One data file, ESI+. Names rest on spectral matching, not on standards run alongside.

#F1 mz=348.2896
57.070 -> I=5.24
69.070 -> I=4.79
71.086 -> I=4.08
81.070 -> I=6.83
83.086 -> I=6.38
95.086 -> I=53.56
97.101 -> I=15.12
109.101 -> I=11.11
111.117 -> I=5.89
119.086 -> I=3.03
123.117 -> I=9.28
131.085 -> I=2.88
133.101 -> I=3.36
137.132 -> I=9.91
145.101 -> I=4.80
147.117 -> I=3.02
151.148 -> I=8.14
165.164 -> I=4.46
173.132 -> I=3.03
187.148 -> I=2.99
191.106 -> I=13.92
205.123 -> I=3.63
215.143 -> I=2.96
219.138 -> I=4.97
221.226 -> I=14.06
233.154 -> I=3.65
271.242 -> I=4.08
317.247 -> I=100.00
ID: The ion is C22H38NO2+. Retention 23.9 min.
Peak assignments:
  57.070 = C4H9+
  69.070 = C5H9+
  71.086 = C5H11+
  81.070 = C6H9+
  83.086 = C6H11+
  95.086 = C7H11+
  97.101 = C7H13+
  109.101 = C8H13+
  111.117 = C8H15+
  123.117 = C9H15+
  137.132 = C10H17+
  145.101 = C11H13+
  151.148 = C11H19+
  165.164 = C12H21+
  191.106 = C12H15O2+
  219.138 = C14H19O2+
  221.226 = C16H29+
  271.242 = C20H31+ (loss of C2H7NO2)
  317.247 = C21H33O2+ (loss of CH5N)

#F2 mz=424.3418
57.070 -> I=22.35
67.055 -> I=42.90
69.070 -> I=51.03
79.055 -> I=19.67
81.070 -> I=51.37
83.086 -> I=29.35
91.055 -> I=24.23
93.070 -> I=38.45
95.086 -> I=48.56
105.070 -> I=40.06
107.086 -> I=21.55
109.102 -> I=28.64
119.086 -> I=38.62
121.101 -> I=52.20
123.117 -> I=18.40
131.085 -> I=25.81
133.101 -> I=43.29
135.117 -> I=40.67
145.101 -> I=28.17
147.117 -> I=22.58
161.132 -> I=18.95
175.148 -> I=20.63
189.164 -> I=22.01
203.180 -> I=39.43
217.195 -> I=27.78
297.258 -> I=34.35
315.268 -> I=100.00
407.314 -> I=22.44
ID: Ion C25H46NO4+, likely [M+NH4]+ of C25H42O4; structure open. Retention 23.7 min.
Peak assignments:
  57.070 = C4H9+
  67.055 = C5H7+
  69.070 = C5H9+
  79.055 = C6H7+
  81.070 = C6H9+
  83.086 = C6H11+
  91.055 = C7H7+
  93.070 = C7H9+
  95.086 = C7H11+
  105.070 = C8H9+
  107.086 = C8H11+
  109.102 = C8H13+
  119.086 = C9H11+
  121.101 = C9H13+
  123.117 = C9H15+
  131.085 = C10H11+
  133.101 = C10H13+
  135.117 = C10H15+
  145.101 = C11H13+
  147.117 = C11H15+
  161.132 = C12H17+
  175.148 = C13H19+
  189.164 = C14H21+
  203.180 = C15H23+
  217.195 = C16H25+
  297.258 = C22H33+
  315.268 = C22H35O+

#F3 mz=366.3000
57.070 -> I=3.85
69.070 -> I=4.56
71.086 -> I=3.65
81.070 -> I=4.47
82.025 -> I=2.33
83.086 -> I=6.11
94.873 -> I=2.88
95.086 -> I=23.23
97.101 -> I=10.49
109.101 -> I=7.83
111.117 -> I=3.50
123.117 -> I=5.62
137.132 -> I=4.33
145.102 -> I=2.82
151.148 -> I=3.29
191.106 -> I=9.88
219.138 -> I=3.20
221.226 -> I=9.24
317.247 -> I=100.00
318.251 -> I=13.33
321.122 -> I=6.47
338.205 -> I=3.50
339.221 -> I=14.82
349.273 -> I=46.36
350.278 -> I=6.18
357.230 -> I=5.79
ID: Ion C22H40NO3+, likely [M+NH4]+ of C22H36O3; structure open. Retention 23.9 min.
Peak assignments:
  69.070 = C5H9+
  81.070 = C6H9+
  83.086 = C6H11+
  95.086 = C7H11+
  97.101 = C7H13+
  109.101 = C8H13+
  123.117 = C9H15+
  137.132 = C10H17+
  191.106 = C12H15O2+
  221.226 = C16H29+
  317.247 = C21H33O2+ (loss of CH7NO)
  349.273 = C22H37O3+ (loss of NH3)

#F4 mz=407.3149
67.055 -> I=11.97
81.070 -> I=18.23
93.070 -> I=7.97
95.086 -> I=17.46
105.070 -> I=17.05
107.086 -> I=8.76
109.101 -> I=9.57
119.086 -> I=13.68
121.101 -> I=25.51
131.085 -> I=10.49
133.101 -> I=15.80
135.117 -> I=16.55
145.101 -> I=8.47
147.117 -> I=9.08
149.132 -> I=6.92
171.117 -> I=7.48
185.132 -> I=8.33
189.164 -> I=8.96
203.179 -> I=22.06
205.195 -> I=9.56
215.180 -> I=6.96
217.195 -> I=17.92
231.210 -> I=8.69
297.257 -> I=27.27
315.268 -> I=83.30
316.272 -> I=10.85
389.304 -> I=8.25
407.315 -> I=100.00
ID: The ion is C25H43O4+. Retention 23.7 min.
Peak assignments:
  67.055 = C5H7+
  81.070 = C6H9+
  93.070 = C7H9+
  95.086 = C7H11+
  105.070 = C8H9+
  107.086 = C8H11+
  109.101 = C8H13+
  119.086 = C9H11+
  121.101 = C9H13+
  131.085 = C10H11+
  133.101 = C10H13+
  135.117 = C10H15+
  145.101 = C11H13+
  147.117 = C11H15+
  149.132 = C11H17+
  171.117 = C13H15+
  185.132 = C14H17+
  189.164 = C14H21+
  203.179 = C15H23+
  205.195 = C15H25+
  215.180 = C16H23+
  217.195 = C16H25+
  231.210 = C17H27+
  297.257 = C22H33+
  315.268 = C22H35O+ (loss of C3H8O3)
  389.304 = C25H41O3+ (loss of H2O)
  407.315 = C25H43O4+ (precursor)

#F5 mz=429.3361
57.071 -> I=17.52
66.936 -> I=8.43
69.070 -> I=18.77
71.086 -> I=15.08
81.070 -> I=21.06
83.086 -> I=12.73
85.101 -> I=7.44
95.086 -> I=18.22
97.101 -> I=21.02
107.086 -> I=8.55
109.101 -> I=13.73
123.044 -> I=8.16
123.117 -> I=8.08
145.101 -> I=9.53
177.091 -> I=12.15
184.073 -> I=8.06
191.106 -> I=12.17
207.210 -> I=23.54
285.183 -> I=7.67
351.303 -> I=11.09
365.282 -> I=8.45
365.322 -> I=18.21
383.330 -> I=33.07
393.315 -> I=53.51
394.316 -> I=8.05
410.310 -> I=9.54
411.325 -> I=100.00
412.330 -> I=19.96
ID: The ion is C28H45O3+. Retention 23.7 min.
Peak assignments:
  57.071 = C4H9+
  69.070 = C5H9+
  71.086 = C5H11+
  81.070 = C6H9+
  83.086 = C6H11+
  85.101 = C6H13+
  95.086 = C7H11+
  97.101 = C7H13+
  107.086 = C8H11+
  109.101 = C8H13+
  123.044 = C7H7O2+
  123.117 = C9H15+
  145.101 = C11H13+
  177.091 = C11H13O2+
  191.106 = C12H15O2+
  365.322 = C27H41+ (loss of CH2O2 + H2O)
  383.330 = C27H43O+ (loss of CH2O2)
  393.315 = C28H41O+ (loss of 2 H2O)
  411.325 = C28H43O2+ (loss of H2O)

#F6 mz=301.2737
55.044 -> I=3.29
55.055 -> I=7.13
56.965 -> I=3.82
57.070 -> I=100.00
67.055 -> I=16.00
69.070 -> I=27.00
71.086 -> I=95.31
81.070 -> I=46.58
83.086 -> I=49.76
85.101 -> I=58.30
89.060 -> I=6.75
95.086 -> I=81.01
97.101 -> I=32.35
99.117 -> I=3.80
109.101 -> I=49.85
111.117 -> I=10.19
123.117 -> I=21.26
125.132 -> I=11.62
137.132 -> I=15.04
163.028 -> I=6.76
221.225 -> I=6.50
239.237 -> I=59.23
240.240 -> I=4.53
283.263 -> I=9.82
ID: Ion C18H37O3+, likely [M+H]+ of C18H36O3; structure open. Retention 23.8 min.
Peak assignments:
  55.055 = C4H7+
  57.070 = C4H9+
  67.055 = C5H7+
  69.070 = C5H9+
  71.086 = C5H11+
  81.070 = C6H9+
  83.086 = C6H11+
  85.101 = C6H13+
  95.086 = C7H11+
  97.101 = C7H13+
  109.101 = C8H13+
  111.117 = C8H15+
  123.117 = C9H15+
  125.132 = C9H17+
  137.132 = C10H17+
  239.237 = C16H31O+ (loss of C2H6O2)
  283.263 = C18H35O2+ (loss of H2O)
Structure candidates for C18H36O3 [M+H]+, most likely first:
  2-Hydroxyethyl palmitate, CCCCCCCCCCCCCCCC(=O)OCCO: 0.50
  2-hydroxypropyl pentadecanoate, CCCCCCCCCCCCCCC(=O)OCC(C)O: 0.04
  none of these: 0.46

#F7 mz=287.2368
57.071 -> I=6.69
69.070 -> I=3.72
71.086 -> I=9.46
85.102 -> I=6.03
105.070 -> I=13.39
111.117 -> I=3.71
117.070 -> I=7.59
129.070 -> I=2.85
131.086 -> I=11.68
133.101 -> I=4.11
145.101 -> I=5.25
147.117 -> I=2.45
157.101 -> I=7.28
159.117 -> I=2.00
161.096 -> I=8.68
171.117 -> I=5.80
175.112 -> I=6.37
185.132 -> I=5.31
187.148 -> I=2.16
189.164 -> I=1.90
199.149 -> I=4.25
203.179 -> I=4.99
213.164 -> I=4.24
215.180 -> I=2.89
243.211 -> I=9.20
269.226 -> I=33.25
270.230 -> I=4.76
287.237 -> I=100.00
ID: The ion is C20H31O+. Class: Fatty Acyls. Retention 23.6 min.
Peak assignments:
  57.071 = C4H9+
  69.070 = C5H9+
  71.086 = C5H11+
  85.102 = C6H13+
  105.070 = C8H9+
  111.117 = C8H15+
  117.070 = C9H9+
  129.070 = C10H9+
  131.086 = C10H11+
  133.101 = C10H13+
  145.101 = C11H13+
  147.117 = C11H15+
  157.101 = C12H13+
  159.117 = C12H15+
  161.096 = C11H13O+
  171.117 = C13H15+
  175.112 = C12H15O+
  185.132 = C14H17+
  187.148 = C14H19+
  189.164 = C14H21+ (loss of C6H10O)
  199.149 = C15H19+ (loss of C5H12O)
  203.179 = C15H23+ (loss of C5H8O)
  213.164 = C16H21+ (loss of C4H10O)
  215.180 = C16H23+ (loss of C4H8O)
  243.211 = C18H27+ (loss of C2H4O)
  269.226 = C20H29+ (loss of H2O)
  287.237 = C20H31O+ (precursor)

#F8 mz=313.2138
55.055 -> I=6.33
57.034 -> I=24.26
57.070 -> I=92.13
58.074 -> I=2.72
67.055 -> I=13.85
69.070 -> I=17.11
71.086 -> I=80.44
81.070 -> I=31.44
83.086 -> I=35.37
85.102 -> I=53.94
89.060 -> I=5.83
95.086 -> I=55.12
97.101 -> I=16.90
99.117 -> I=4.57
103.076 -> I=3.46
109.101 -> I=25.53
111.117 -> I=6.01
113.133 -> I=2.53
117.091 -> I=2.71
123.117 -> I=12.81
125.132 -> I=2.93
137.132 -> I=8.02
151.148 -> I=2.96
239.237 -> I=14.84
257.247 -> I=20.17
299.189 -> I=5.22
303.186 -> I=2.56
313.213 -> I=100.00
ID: The ion is C19H30NaO2+. Another ion of the same compound would help confirm this. Retention 23.4 min.
Peak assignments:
  55.055 = C4H7+
  57.034 = C3H5O+
  57.070 = C4H9+
  67.055 = C5H7+
  69.070 = C5H9+
  71.086 = C5H11+
  81.070 = C6H9+
  83.086 = C6H11+
  85.102 = C6H13+
  95.086 = C7H11+
  97.101 = C7H13+
  99.117 = C7H15+
  109.101 = C8H13+
  111.117 = C8H15+
  123.117 = C9H15+
  137.132 = C10H17+
  313.213 = C19H30NaO2+ (precursor)

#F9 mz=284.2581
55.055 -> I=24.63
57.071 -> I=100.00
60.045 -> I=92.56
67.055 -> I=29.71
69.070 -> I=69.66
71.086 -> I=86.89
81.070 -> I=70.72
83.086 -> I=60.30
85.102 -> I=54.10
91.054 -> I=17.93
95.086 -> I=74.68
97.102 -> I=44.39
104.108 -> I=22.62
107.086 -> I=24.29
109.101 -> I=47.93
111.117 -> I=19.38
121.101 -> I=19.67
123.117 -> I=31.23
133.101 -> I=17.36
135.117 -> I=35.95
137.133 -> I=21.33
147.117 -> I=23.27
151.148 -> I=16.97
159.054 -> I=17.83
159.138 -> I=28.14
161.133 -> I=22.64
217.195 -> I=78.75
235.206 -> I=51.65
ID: The ion is C17H34NO2+. Retention 23.6 min.
Peak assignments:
  55.055 = C4H7+
  57.071 = C4H9+
  60.045 = C2H6NO+
  67.055 = C5H7+
  69.070 = C5H9+
  71.086 = C5H11+
  81.070 = C6H9+
  83.086 = C6H11+
  85.102 = C6H13+
  91.054 = C7H7+
  95.086 = C7H11+
  97.102 = C7H13+
  104.108 = C5H14NO+
  107.086 = C8H11+
  109.101 = C8H13+
  111.117 = C8H15+
  121.101 = C9H13+
  123.117 = C9H15+
  133.101 = C10H13+
  135.117 = C10H15+
  137.133 = C10H17+
  147.117 = C11H15+
  151.148 = C11H19+
  159.138 = C9H19O2+
  217.195 = C16H25+ (loss of CH9NO2)
  235.206 = C16H27O+ (loss of CH7NO)

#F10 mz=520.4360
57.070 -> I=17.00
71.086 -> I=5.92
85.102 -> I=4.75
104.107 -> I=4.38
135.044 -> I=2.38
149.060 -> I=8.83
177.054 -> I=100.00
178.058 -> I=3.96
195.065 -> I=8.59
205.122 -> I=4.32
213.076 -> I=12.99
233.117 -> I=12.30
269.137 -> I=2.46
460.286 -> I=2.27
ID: Ion C32H58NO4+, likely [M+NH4]+ of C32H54O4; structure open. Retention 23.7 min.
Peak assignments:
  57.070 = C4H9+
  71.086 = C5H11+
  85.102 = C6H13+
  149.060 = C9H9O2+
  177.054 = C10H9O3+
  195.065 = C10H11O4+
  205.122 = C13H17O2+
  233.117 = C14H17O3+

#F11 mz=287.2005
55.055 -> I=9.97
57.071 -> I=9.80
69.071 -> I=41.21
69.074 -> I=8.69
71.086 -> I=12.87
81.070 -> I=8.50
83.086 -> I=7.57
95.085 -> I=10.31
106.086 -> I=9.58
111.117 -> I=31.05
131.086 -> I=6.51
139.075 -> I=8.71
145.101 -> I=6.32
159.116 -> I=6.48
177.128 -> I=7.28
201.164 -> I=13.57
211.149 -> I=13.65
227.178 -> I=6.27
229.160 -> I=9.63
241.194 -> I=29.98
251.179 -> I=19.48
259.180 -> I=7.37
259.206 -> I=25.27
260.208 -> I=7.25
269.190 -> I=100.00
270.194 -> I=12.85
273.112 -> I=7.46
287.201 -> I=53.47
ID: The ion is C19H27O2+. Retention 23.8 min.
Peak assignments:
  55.055 = C4H7+
  57.071 = C4H9+
  69.071 = C5H9+
  71.086 = C5H11+
  81.070 = C6H9+
  83.086 = C6H11+
  95.085 = C7H11+
  111.117 = C8H15+
  131.086 = C10H11+
  139.075 = C8H11O2+
  145.101 = C11H13+
  177.128 = C12H17O+
  201.164 = C15H21+ (loss of C4H6O2)
  211.149 = C16H19+ (loss of C3H8O2)
  229.160 = C16H21O+ (loss of C3H6O)
  251.179 = C19H23+ (loss of 2 H2O)
  259.206 = C18H27O+ (loss of CO)
  269.190 = C19H25O+ (loss of H2O)
  287.201 = C19H27O2+ (precursor)

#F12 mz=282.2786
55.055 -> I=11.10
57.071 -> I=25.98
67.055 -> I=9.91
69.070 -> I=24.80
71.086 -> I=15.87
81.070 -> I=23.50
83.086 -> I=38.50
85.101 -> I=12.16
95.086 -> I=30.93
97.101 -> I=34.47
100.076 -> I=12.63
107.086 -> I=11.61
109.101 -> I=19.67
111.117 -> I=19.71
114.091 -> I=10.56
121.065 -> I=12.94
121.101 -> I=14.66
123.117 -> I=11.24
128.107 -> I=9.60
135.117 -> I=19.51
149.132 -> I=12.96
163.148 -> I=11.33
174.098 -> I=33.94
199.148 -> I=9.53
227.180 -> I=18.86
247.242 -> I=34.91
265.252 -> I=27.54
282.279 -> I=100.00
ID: Level 3: C18H35NO | [M+H]+ | FA 18:1 amide or isomer. Belongs to fatty acid amide. Retention 23.5 min.
Peak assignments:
  55.055 = C4H7+
  57.071 = C4H9+
  67.055 = C5H7+
  69.070 = C5H9+
  71.086 = C5H11+
  81.070 = C6H9+
  83.086 = C6H11+
  85.101 = C6H13+
  95.086 = C7H11+
  97.101 = C7H13+
  100.076 = C5H10NO+
  107.086 = C8H11+
  109.101 = C8H13+
  111.117 = C8H15+
  114.091 = C6H12NO+
  121.101 = C9H13+
  123.117 = C9H15+
  128.107 = C7H14NO+
  135.117 = C10H15+
  149.132 = C11H17+
  247.242 = C18H31+ (loss of H2O + NH3)
  282.279 = C18H36NO+ (precursor)

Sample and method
Organism or sample type: Pavona decussata
Mass spectrometer: ThermoTM Q-ExactiveTM mass spectrometer
Preparation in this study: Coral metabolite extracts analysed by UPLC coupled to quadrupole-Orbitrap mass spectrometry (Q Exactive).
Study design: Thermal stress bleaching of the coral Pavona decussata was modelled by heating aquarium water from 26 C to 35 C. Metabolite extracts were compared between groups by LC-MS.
Material: coral
Study: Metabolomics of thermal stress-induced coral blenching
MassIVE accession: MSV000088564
